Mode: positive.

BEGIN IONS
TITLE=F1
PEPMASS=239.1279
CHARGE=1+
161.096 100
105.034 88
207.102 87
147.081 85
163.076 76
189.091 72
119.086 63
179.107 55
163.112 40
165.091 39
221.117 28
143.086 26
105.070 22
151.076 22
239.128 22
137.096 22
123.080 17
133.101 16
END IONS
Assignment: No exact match. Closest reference: Methyl jasmonate, CCC=CCC1C(=O)CCC1CC(=O)OC ([M+H]+ 225.1485), shifted by +13.9793 (+O -H2). Ion C13H19O4+, neutral C13H18O4. The scaffold is a hypothesis. Eluted at 7.2 min.
Peak assignments: 239.128: precursor; 221.117: C13H17O3+ (H2O lost); 207.102: C12H15O3+ (CH4O lost); 189.091: C12H13O2+ (CH6O2 lost); 179.107: C11H15O2+ (C2H4O2 lost); 165.091: C10H13O2+ (C3H6O2 lost); 163.112: C11H15O+ (C2H4O3 lost); 163.076: C10H11O2+ (C3H8O2 lost); 161.096: C11H13O+ (C2H6O3 lost); 151.076: C9H11O2+ (C4H8O2 lost); 147.081: C10H11O+ (C3H8O3 lost); 137.096: C9H13O+; 119.086: C9H11+; 105.070: C8H9+; 105.034: C7H5O+

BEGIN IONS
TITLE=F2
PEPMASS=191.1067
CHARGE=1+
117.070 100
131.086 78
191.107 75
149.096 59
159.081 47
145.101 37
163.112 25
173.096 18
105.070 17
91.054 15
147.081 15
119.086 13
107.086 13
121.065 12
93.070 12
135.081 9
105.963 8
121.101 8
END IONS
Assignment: Composition C12H15O2+; not identified further. Possibly formed in the source. Eluted at 7.2 min.
Peak assignments: 191.107: precursor; 173.096: C12H13O+ (H2O lost); 163.112: C11H15O+ (CO lost); 159.081: C11H11O+ (CH4O lost); 149.096: C10H13O+ (C2H2O lost); 147.081: C10H11O+ (C2H4O lost); 145.101: C11H13+ (CH2O2 lost); 135.081: C9H11O+ (C3H4O lost); 131.086: C10H11+ (C2H4O2 lost); 121.065: C8H9O+ (C4H6O lost); 119.086: C9H11+ (C3H4O2 lost); 117.070: C9H9+ (C3H6O2 lost); 107.086: C8H11+ (C4H4O2 lost); 105.070: C8H9+ (C4H6O2 lost); 93.070: C7H9+ (C5H6O2 lost); 91.054: C7H7+

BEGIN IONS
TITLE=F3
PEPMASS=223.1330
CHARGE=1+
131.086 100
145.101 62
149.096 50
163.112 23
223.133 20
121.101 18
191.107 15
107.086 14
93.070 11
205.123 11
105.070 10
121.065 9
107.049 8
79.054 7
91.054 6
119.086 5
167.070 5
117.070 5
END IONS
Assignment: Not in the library, but it fragments like Methyl jasmonate (CCC=CCC1C(=O)CCC1CC(=O)OC) offset by -2.0157 = -H2. So [M+H]+ of C13H18O3. Likely change: two fewer hydrogens (one more ring or double bond). The formula is firmer than the structure. Eluted at 7.3 min.
Peak assignments: 223.133: precursor; 205.123: C13H17O2+ (H2O lost); 191.107: C12H15O2+ (CH4O lost); 167.070: C9H11O3+ (C4H8 lost); 163.112: C11H15O+ (C2H4O2 lost); 149.096: C10H13O+ (C3H6O2 lost); 145.101: C11H13+ (C2H6O3 lost); 131.086: C10H11+ (C3H8O3 lost); 121.065: C8H9O+; 119.086: C9H11+; 117.070: C9H9+; 107.086: C8H11+; 107.049: C7H7O+; 105.070: C8H9+; 93.070: C7H9+; 91.054: C7H7+; 79.054: C6H7+

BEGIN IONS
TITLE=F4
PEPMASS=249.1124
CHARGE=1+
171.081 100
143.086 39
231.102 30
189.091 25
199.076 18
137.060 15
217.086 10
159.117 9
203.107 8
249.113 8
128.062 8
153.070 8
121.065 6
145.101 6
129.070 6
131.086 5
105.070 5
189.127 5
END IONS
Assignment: Composition C14H17O4+; not identified further. Eluted at 7.3 min.
Peak assignments: 249.113: precursor; 231.102: C14H15O3+ (H2O lost); 217.086: C13H13O3+ (CH4O lost); 203.107: C13H15O2+ (CH2O2 lost); 199.076: C13H11O2+ (CH6O2 lost); 189.091: C12H13O2+ (C2H4O2 lost); 171.081: C12H11O+ (C2H6O3 lost); 159.117: C12H15+ (C2H2O4 lost); 153.070: C12H9+ (C2H8O4 lost); 145.101: C11H13+; 143.086: C11H11+; 137.060: C8H9O2+; 131.086: C10H11+; 129.070: C10H9+; 121.065: C8H9O+; 105.070: C8H9+

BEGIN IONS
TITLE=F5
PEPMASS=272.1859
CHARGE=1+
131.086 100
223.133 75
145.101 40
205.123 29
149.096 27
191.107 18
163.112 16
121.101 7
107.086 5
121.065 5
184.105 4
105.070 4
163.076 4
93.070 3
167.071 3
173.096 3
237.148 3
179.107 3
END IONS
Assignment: Composition C14H26NO4+; not identified further. Eluted at 7.3 min.
Peak assignments: 223.133: C13H19O3+ (CH7NO lost); 205.123: C13H17O2+ (CH9NO2 lost); 191.107: C12H15O2+ (C2H11NO2 lost); 163.112: C11H15O+; 149.096: C10H13O+; 145.101: C11H13+; 131.086: C10H11+; 121.065: C8H9O+; 107.086: C8H11+

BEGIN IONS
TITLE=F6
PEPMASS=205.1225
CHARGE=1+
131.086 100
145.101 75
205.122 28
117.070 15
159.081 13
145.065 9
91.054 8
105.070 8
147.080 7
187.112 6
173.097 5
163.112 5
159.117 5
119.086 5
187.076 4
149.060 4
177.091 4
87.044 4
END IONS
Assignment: Composition C13H17O2+; not identified further. Eluted at 7.3 min.
Peak assignments: 205.122: precursor; 187.112: C13H15O+ (H2O lost); 177.091: C11H13O2+ (C2H4 lost); 173.097: C12H13O+ (CH4O lost); 163.112: C11H15O+ (C2H2O lost); 159.117: C12H15+ (CH2O2 lost); 159.081: C11H11O+ (C2H6O lost); 149.060: C9H9O2+ (C4H8 lost); 147.080: C10H11O+ (C3H6O lost); 145.101: C11H13+ (C2H4O2 lost); 145.065: C10H9O+ (C3H8O lost); 131.086: C10H11+ (C3H6O2 lost); 119.086: C9H11+ (C4H6O2 lost); 117.070: C9H9+ (C4H8O2 lost); 105.070: C8H9+; 91.054: C7H7+

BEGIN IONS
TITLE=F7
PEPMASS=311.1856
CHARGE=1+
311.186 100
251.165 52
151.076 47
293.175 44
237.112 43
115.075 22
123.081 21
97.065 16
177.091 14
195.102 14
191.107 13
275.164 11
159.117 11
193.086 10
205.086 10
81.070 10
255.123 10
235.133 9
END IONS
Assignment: Composition C17H27O5+; not identified further. Eluted at 7.3 min.
Peak assignments: 311.186: precursor; 293.175: C17H25O4+ (H2O lost); 275.164: C17H23O3+ (2 H2O lost); 255.123: C13H19O5+ (C4H8 lost); 251.165: C15H23O3+ (C2H4O2 lost); 237.112: C13H17O4+ (C4H10O lost); 235.133: C14H19O3+ (C3H8O2 lost); 195.102: C11H15O3+; 193.086: C11H13O3+; 191.107: C12H15O2+; 177.091: C11H13O2+; 159.117: C12H15+; 151.076: C9H11O2+; 115.075: C6H11O2+; 97.065: C6H9O+; 81.070: C6H9+

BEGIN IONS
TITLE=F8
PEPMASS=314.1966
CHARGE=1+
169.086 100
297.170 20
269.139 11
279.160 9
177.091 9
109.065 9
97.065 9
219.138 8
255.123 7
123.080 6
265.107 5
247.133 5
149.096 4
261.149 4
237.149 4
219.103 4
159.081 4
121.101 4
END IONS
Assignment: Composition C16H28NO5+; not identified further. Eluted at 7.3 min.
Peak assignments: 297.170: C16H25O5+ (NH3 lost); 279.160: C16H23O4+ (H2O + NH3 lost); 269.139: C14H21O5+ (C2H7N lost); 261.149: C16H21O3+ (2 H2O + NH3 lost); 255.123: C13H19O5+ (C3H9N lost); 247.133: C15H19O3+ (CH9NO2 lost); 219.138: C14H19O2+ (C2H9NO3 lost); 169.086: C9H13O3+; 149.096: C10H13O+; 109.065: C7H9O+; 97.065: C6H9O+

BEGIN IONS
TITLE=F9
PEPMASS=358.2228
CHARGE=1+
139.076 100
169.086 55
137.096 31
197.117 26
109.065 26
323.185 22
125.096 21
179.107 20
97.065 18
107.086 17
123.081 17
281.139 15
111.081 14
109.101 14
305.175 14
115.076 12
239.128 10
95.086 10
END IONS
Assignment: Composition C18H32NO6+; not identified further. Eluted at 7.3 min.
Peak assignments: 323.185: C18H27O5+ (H2O + NH3 lost); 305.175: C18H25O4+ (2 H2O + NH3 lost); 281.139: C15H21O5+ (C3H11NO lost); 239.128: C13H19O4+; 197.117: C11H17O3+; 179.107: C11H15O2+; 169.086: C9H13O3+; 139.076: C8H11O2+; 137.096: C9H13O+; 125.096: C8H13O+; 115.076: C6H11O2+; 111.081: C7H11O+; 109.101: C8H13+; 109.065: C7H9O+; 107.086: C8H11+; 97.065: C6H9O+; 95.086: C7H11+

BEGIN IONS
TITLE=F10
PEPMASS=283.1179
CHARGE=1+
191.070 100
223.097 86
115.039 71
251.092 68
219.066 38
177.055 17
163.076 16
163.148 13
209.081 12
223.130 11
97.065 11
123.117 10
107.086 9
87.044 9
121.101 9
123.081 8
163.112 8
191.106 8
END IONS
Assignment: Ion C14H19O6+, likely [M+H]+ of C14H18O6; structure open. Eluted at 7.3 min.
Peak assignments: 251.092: C13H15O5+ (CH4O lost); 223.097: C12H15O4+ (C2H4O2 lost); 219.066: C12H11O4+ (C2H8O2 lost); 209.081: C11H13O4+ (C3H6O2 lost); 191.106: C12H15O2+ (C2H4O4 lost); 191.070: C11H11O3+ (C3H8O3 lost); 177.055: C10H9O3+; 163.112: C11H15O+; 163.076: C10H11O2+; 123.117: C9H15+; 115.039: C5H7O3+; 107.086: C8H11+; 97.065: C6H9O+; 87.044: C4H7O2+

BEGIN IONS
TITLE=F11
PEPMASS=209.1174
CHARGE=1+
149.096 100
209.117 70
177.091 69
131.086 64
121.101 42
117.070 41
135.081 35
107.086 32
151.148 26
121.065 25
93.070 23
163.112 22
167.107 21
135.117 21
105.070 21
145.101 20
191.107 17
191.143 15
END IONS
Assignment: Composition C12H17O3+; not identified further. Eluted at 7.3 min.
Peak assignments: 209.117: precursor; 191.107: C12H15O2+ (H2O lost); 177.091: C11H13O2+ (CH4O lost); 167.107: C10H15O2+ (C2H2O lost); 163.112: C11H15O+ (CH2O2 lost); 149.096: C10H13O+ (C2H4O2 lost); 145.101: C11H13+ (CH2O2 + H2O lost); 135.117: C10H15+ (C2H2O3 lost); 135.081: C9H11O+ (C3H6O2 lost); 131.086: C10H11+ (C2H6O3 lost); 121.065: C8H9O+ (C4H8O2 lost); 117.070: C9H9+ (C3H8O3 lost); 107.086: C8H11+; 105.070: C8H9+; 93.070: C7H9+

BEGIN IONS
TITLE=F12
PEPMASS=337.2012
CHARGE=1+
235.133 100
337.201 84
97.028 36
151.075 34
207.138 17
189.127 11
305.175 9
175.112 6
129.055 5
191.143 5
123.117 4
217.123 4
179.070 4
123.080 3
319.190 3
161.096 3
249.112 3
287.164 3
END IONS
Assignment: Composition C19H29O5+; not identified further. Eluted at 7.4 min.
Peak assignments: 337.201: precursor; 305.175: C18H25O4+ (CH4O lost); 235.133: C14H19O3+; 217.123: C14H17O2+; 207.138: C13H19O2+; 191.143: C13H19O+; 189.127: C13H17O+; 175.112: C12H15O+; 151.075: C9H11O2+; 129.055: C6H9O3+; 123.117: C9H15+; 97.028: C5H5O2+

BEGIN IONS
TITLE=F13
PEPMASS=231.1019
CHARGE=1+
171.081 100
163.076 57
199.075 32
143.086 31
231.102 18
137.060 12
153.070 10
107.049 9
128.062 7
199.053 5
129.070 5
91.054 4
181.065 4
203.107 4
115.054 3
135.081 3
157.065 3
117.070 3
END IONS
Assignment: Composition C14H15O3+; not identified further. Eluted at 7.4 min.
Peak assignments: 231.102: precursor; 199.075: C13H11O2+ (CH4O lost); 171.081: C12H11O+ (C2H4O2 lost); 163.076: C10H11O2+ (C4H4O lost); 153.070: C12H9+ (C2H6O3 lost); 143.086: C11H11+ (C3H4O3 lost); 137.060: C8H9O2+ (C6H6O lost); 129.070: C10H9+; 107.049: C7H7O+; 91.054: C7H7+

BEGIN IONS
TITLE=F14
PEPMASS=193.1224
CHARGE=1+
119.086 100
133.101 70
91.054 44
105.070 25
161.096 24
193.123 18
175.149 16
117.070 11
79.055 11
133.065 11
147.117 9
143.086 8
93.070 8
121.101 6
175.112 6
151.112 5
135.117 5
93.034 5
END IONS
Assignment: Composition C12H17O2+; not identified further. Eluted at 7.4 min.
Peak assignments: 193.123: precursor; 175.112: C12H15O+ (H2O lost); 161.096: C11H13O+ (CH4O lost); 151.112: C10H15O+ (C2H2O lost); 147.117: C11H15+ (CH2O2 lost); 143.086: C11H11+ (CH6O2 lost); 135.117: C10H15+ (C2H2O2 lost); 133.065: C9H9O+ (C3H8O lost); 119.086: C9H11+ (C3H6O2 lost); 117.070: C9H9+ (C3H8O2 lost); 105.070: C8H9+ (C4H8O2 lost); 93.070: C7H9+; 93.034: C6H5O+; 91.054: C7H7+; 79.055: C6H7+

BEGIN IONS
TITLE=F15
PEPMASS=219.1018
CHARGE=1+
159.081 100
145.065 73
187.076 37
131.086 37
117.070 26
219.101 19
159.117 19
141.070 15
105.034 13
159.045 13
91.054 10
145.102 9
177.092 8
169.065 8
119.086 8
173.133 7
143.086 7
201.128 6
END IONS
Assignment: Composition C13H15O3+; not identified further. Eluted at 7.4 min.
Peak assignments: 219.101: precursor; 187.076: C12H11O2+ (CH4O lost); 177.092: C11H13O2+ (C2H2O lost); 169.065: C12H9O+ (CH6O2 lost); 159.081: C11H11O+ (C2H4O2 lost); 159.045: C10H7O2+ (C3H8O lost); 145.102: C11H13+ (C2H2O3 lost); 145.065: C10H9O+ (C3H6O2 lost); 143.086: C11H11+ (C2H4O3 lost); 141.070: C11H9+ (C2H6O3 lost); 131.086: C10H11+ (C3H4O3 lost); 119.086: C9H11+; 117.070: C9H9+; 105.034: C7H5O+; 91.054: C7H7+

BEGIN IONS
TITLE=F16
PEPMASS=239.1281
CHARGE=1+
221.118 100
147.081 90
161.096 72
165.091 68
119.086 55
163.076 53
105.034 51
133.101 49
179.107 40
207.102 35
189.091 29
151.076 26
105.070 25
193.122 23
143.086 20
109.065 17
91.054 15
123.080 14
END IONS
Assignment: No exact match. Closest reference: Methyl jasmonate, CCC=CCC1C(=O)CCC1CC(=O)OC ([M+H]+ 225.1485), shifted by +13.9793 (+O -H2). That gives C13H18O4 ([M+H]+). The link is tentative. Eluted at 7.4 min.
Peak assignments: 221.118: C13H17O3+ (H2O lost); 207.102: C12H15O3+ (CH4O lost); 193.122: C12H17O2+ (CH2O2 lost); 189.091: C12H13O2+ (CH6O2 lost); 179.107: C11H15O2+ (C2H4O2 lost); 165.091: C10H13O2+ (C3H6O2 lost); 163.076: C10H11O2+ (C3H8O2 lost); 161.096: C11H13O+ (C2H6O3 lost); 151.076: C9H11O2+ (C4H8O2 lost); 147.081: C10H11O+ (C3H8O3 lost); 119.086: C9H11+; 109.065: C7H9O+; 105.070: C8H9+; 105.034: C7H5O+; 91.054: C7H7+

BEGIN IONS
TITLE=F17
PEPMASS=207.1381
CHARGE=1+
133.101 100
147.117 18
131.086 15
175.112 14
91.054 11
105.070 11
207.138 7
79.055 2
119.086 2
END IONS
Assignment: Composition C13H19O2+; not identified further. Eluted at 7.4 min.
Peak assignments: 207.138: precursor; 175.112: C12H15O+ (CH4O lost); 147.117: C11H15+ (C2H4O2 lost); 131.086: C10H11+ (C3H8O2 lost); 105.070: C8H9+; 91.054: C7H7+

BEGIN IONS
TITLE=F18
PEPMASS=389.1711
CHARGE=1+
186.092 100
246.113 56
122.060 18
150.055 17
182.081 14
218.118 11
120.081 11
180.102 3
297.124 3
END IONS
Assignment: Best ion formula, uncertain: C20H25N2O6+. Eluted at 7.4 min.
Peak assignments: 246.113: C14H16NO3+; 218.118: C13H16NO2+; 186.092: C12H12NO+; 182.081: C9H12NO3+; 150.055: C8H8NO2+; 122.060: C7H8NO+; 120.081: C8H10N+

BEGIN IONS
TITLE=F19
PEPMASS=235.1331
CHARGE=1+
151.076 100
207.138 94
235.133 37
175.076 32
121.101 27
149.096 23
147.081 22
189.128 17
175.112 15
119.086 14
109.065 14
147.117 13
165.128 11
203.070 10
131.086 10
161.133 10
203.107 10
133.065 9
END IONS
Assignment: Composition C14H19O3+; not identified further. Eluted at 7.4 min.
Peak assignments: 235.133: precursor; 207.138: C13H19O2+ (CO lost); 203.107: C13H15O2+ (CH4O lost); 189.128: C13H17O+ (CH2O2 lost); 175.112: C12H15O+ (C2H4O2 lost); 175.076: C11H11O2+ (C3H8O lost); 165.128: C11H17O+ (C3H2O2 lost); 161.133: C12H17+ (C2H2O3 lost); 151.076: C9H11O2+ (C5H8O lost); 149.096: C10H13O+ (C4H6O2 lost); 147.117: C11H15+ (C3H4O3 lost); 147.081: C10H11O+ (C4H8O2 lost); 133.065: C9H9O+; 131.086: C10H11+; 119.086: C9H11+; 109.065: C7H9O+

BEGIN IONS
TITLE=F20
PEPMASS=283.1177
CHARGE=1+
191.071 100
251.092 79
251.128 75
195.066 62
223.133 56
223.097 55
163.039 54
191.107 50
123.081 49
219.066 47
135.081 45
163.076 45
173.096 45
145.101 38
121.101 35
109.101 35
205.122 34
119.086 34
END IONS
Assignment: Ion C14H19O6+, likely [M+H]+ of C14H18O6; structure open. Eluted at 7.5 min.
Peak assignments: 251.092: C13H15O5+ (CH4O lost); 223.097: C12H15O4+ (C2H4O2 lost); 219.066: C12H11O4+ (C2H8O2 lost); 205.122: C13H17O2+ (CH2O4 lost); 195.066: C10H11O4+ (C4H8O2 lost); 191.107: C12H15O2+ (C2H4O4 lost); 191.071: C11H11O3+ (C3H8O3 lost); 173.096: C12H13O+; 163.076: C10H11O2+; 163.039: C9H7O3+; 145.101: C11H13+; 135.081: C9H11O+; 119.086: C9H11+; 109.101: C8H13+

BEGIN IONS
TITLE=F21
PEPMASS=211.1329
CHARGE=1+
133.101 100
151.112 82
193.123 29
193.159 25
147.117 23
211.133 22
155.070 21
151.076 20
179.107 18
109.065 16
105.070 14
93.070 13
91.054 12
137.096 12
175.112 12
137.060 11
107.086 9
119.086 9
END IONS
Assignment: Putatively Jasmonic acid (C12H18O3, [M+H]+): CCC=CCC1C(=O)CCC1CC(=O)O. Compound class: Lipids and lipid-like molecules > Fatty Acyls. Eluted at 7.5 min.
Peak assignments: 211.133: precursor; 193.123: C12H17O2+ (H2O lost); 175.112: C12H15O+ (2 H2O lost); 155.070: C8H11O3+ (piece *CC1C(=O)CCC1CC(=O)O); 151.112: C10H15O+ (piece *C1CCC(=O)C1CC=CCC); 151.076: C9H11O2+ (C3H8O lost); 147.117: C11H15+ (CH2O2 + H2O lost); 137.060: C8H9O2+ (C4H10O lost); 119.086: C9H11+ (C3H8O3 lost); 109.065: C7H9O+; 107.086: C8H11+; 105.070: C8H9+; 93.070: C7H9+; 91.054: C7H7+

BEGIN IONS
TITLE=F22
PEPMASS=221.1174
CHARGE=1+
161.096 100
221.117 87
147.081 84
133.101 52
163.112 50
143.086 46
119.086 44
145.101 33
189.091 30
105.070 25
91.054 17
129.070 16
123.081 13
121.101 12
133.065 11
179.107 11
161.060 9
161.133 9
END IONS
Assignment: Composition C13H17O3+; not identified further. Eluted at 7.5 min.
Peak assignments: 221.117: precursor; 189.091: C12H13O2+ (CH4O lost); 179.107: C11H15O2+ (C2H2O lost); 163.112: C11H15O+ (C2H2O2 lost); 161.096: C11H13O+ (C2H4O2 lost); 161.060: C10H9O2+ (C3H8O lost); 147.081: C10H11O+ (C3H6O2 lost); 145.101: C11H13+ (C2H4O3 lost); 143.086: C11H11+ (C2H6O3 lost); 133.065: C9H9O+ (C4H8O2 lost); 129.070: C10H9+ (C3H8O3 lost); 119.086: C9H11+; 105.070: C8H9+; 91.054: C7H7+

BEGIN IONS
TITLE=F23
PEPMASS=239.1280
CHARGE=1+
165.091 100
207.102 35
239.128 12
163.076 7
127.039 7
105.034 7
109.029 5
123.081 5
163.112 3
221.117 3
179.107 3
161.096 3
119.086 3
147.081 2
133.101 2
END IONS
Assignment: Ion C13H19O4+, likely [M+H]+ of C13H18O4; structure open. Eluted at 7.5 min.
Peak assignments: 239.128: precursor; 207.102: C12H15O3+ (CH4O lost); 165.091: C10H13O2+ (C3H6O2 lost); 163.076: C10H11O2+ (C3H8O2 lost); 127.039: C6H7O3+; 109.029: C6H5O2+; 105.034: C7H5O+

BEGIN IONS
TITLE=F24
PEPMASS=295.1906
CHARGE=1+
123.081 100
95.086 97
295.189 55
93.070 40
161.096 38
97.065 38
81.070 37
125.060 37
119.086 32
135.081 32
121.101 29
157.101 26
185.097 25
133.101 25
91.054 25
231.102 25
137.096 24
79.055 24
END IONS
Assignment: Not annotated. Eluted at 7.5 min.

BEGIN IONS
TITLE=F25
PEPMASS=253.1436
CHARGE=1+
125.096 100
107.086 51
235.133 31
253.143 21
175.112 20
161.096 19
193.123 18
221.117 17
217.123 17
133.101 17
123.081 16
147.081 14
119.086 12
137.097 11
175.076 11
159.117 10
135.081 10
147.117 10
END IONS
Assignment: Composition C14H21O4+; not identified further. Eluted at 7.5 min.
Peak assignments: 253.143: precursor; 235.133: C14H19O3+ (H2O lost); 221.117: C13H17O3+ (CH4O lost); 217.123: C14H17O2+ (2 H2O lost); 193.123: C12H17O2+ (C2H4O2 lost); 175.112: C12H15O+ (C2H6O3 lost); 175.076: C11H11O2+ (C3H10O2 lost); 161.096: C11H13O+ (C3H8O3 lost); 159.117: C12H15+ (C2H6O4 lost); 147.117: C11H15+; 147.081: C10H11O+; 137.097: C9H13O+; 135.081: C9H11O+; 125.096: C8H13O+; 119.086: C9H11+; 107.086: C8H11+

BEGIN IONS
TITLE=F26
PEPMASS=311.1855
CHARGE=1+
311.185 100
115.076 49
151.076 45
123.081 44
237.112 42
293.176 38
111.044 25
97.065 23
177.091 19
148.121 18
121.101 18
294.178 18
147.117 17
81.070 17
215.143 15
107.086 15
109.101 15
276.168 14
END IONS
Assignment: Composition C17H27O5+; not identified further. Eluted at 7.5 min.
Peak assignments: 311.185: precursor; 293.176: C17H25O4+ (H2O lost); 237.112: C13H17O4+ (C4H10O lost); 215.143: C15H19O+ (C2H8O4 lost); 177.091: C11H13O2+; 151.076: C9H11O2+; 147.117: C11H15+; 115.076: C6H11O2+; 111.044: C6H7O2+; 109.101: C8H13+; 107.086: C8H11+; 97.065: C6H9O+; 81.070: C6H9+

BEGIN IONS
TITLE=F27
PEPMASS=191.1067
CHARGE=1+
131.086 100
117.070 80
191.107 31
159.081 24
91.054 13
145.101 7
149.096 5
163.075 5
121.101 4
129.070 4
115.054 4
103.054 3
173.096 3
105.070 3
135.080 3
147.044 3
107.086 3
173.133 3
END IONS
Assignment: Composition C12H15O2+; not identified further. Eluted at 7.5 min.
Peak assignments: 191.107: precursor; 163.075: C10H11O2+ (C2H4 lost); 159.081: C11H11O+ (CH4O lost); 149.096: C10H13O+ (C2H2O lost); 145.101: C11H13+ (CH2O2 lost); 131.086: C10H11+ (C2H4O2 lost); 117.070: C9H9+ (C3H6O2 lost); 91.054: C7H7+

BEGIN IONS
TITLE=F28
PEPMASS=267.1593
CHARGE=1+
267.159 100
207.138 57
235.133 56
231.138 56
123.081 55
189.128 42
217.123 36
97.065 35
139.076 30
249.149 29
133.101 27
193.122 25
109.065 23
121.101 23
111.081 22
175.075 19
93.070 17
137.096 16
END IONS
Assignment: Composition C15H23O4+; not identified further. Eluted at 7.5 min.
Peak assignments: 267.159: precursor; 249.149: C15H21O3+ (H2O lost); 235.133: C14H19O3+ (CH4O lost); 231.138: C15H19O2+ (2 H2O lost); 217.123: C14H17O2+ (CH6O2 lost); 207.138: C13H19O2+ (C2H4O2 lost); 193.122: C12H17O2+ (C3H6O2 lost); 189.128: C13H17O+ (C2H6O3 lost); 139.076: C8H11O2+; 137.096: C9H13O+; 111.081: C7H11O+; 109.065: C7H9O+; 97.065: C6H9O+; 93.070: C7H9+

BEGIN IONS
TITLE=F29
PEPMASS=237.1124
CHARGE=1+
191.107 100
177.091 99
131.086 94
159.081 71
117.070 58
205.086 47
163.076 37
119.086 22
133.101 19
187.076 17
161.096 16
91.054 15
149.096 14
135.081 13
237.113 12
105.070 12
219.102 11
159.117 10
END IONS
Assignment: Composition C13H17O4+; not identified further. Eluted at 7.6 min.
Peak assignments: 237.113: precursor; 219.102: C13H15O3+ (H2O lost); 205.086: C12H13O3+ (CH4O lost); 191.107: C12H15O2+ (CH2O2 lost); 187.076: C12H11O2+ (CH6O2 lost); 177.091: C11H13O2+ (C2H4O2 lost); 163.076: C10H11O2+ (C3H6O2 lost); 161.096: C11H13O+ (C2H4O3 lost); 159.117: C12H15+ (CH2O4 lost); 159.081: C11H11O+ (C2H6O3 lost); 149.096: C10H13O+ (C3H4O3 lost); 135.081: C9H11O+; 131.086: C10H11+; 119.086: C9H11+; 117.070: C9H9+; 105.070: C8H9+; 91.054: C7H7+

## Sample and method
Source: Pseudo-nitzschia cuspidata
Mass spectrometer: Q Exactive
Study design: Cultures of the diatom Pseudo-nitzschia cuspidata treated with jasmonic acid were analysed by LC-MS on a Q Exactive, alongside domoic acid and related standards, blanks and QC runs.
Treatment: jasmonic acid
Method: Q Exactive
Data set: 220420 PcuspJA EnvMetabOrbi
